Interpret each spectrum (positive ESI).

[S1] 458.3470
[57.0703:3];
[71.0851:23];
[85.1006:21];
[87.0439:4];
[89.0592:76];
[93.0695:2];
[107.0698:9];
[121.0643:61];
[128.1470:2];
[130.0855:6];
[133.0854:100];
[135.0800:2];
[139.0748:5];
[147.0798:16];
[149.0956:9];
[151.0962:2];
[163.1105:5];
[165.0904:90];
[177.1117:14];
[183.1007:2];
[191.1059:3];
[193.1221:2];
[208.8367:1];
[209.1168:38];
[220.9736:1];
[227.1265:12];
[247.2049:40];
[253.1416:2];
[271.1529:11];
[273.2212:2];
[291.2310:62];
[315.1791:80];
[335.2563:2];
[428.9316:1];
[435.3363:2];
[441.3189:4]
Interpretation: Peaks explained: 315.1791 C16H27O6+, 247.2049 C17H27O+, 209.1168 C12H17O3+, 165.0904 C10H13O2+, 121.0643 C8H9O+, 71.0851 C5H11+. The ion is C25H48NO6+. Likely class: Benzene and substituted derivatives. RT 10.0 min.

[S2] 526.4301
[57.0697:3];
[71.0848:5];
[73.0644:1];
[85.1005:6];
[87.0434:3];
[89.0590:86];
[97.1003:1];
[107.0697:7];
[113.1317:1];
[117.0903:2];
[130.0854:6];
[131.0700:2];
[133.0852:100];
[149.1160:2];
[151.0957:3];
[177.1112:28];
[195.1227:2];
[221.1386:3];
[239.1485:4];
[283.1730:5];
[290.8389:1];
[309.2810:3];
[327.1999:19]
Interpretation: C27H60NO8+; most likely C27H56O8 as [M+NH4]+. No structure assigned. RT 10.5 min.
Ranked candidates for C27H56O8 [M+NH4]+: CCCCCCCCCCCCCOCCOCCOCCOCCOCCOCCOCCO (19%); CCCCCCCCCCCC(C)OCCOCCOCCOCCOCCOCCOCCO (in silico) (10%); not listed (71%)

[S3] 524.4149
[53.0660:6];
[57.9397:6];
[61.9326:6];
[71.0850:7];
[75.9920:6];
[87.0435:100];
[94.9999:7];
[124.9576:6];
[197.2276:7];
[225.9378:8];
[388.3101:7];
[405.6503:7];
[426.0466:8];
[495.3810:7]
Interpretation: The ion is C27H58NO8+. This ion alone may not settle the call. RT 10.6 min.

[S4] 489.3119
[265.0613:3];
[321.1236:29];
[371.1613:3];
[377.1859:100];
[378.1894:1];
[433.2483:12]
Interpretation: Fragments: 433.2483 C25H38O4P+, 377.1859 C21H30O4P+, 321.1236 C17H22O4P+. C29H46O4P+; most likely C29H45O4P as [M+H]+. No structure assigned. RT 11.5 min.
Ranked candidates for C29H45O4P [M+H]+: bis(2,4-ditert-butylphenyl) methyl phosphate, COP(=O)(Oc1ccc(C(C)(C)C)cc1C(C)(C)C)Oc1ccc(C(C)(C)C)cc1C(C)(C)C (37%); not listed (63%)

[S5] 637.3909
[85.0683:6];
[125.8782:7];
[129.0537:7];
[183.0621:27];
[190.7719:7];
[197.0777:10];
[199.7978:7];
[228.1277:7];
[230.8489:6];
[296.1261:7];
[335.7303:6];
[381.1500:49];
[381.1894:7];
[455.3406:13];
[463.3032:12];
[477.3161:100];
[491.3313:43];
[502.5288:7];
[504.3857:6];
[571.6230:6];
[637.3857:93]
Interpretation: C33H58NaO10+; most likely C33H58O10 as [M+Na]+. No structure assigned. Likely class: Glycerolipids. RT 11.5 min.
Ranked candidates for C33H58O10 [M+Na]+: CCCCCCCCCCCCCCCC(=O)OCC(COC(=O)CCCCC(=O)OC)OC(=O)CCCCC(=O)OC (18%); not listed (82%)

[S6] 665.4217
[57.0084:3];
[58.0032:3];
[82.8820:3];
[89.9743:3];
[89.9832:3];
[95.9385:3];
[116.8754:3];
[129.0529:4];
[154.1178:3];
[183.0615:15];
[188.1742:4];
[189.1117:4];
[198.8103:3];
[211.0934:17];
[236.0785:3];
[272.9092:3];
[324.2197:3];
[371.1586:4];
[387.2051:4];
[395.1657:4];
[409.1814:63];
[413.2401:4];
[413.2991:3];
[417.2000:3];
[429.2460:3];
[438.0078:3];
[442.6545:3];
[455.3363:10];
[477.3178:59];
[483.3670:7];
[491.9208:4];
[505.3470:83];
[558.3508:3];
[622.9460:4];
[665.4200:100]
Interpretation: C35H62NaO10+; most likely C35H62O10 as [M+Na]+. No structure assigned. Likely class: Glycerolipids. RT 11.8 min.

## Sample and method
Source given for the study: environmental samples
Mass spectrometer: Q Exactive
Sample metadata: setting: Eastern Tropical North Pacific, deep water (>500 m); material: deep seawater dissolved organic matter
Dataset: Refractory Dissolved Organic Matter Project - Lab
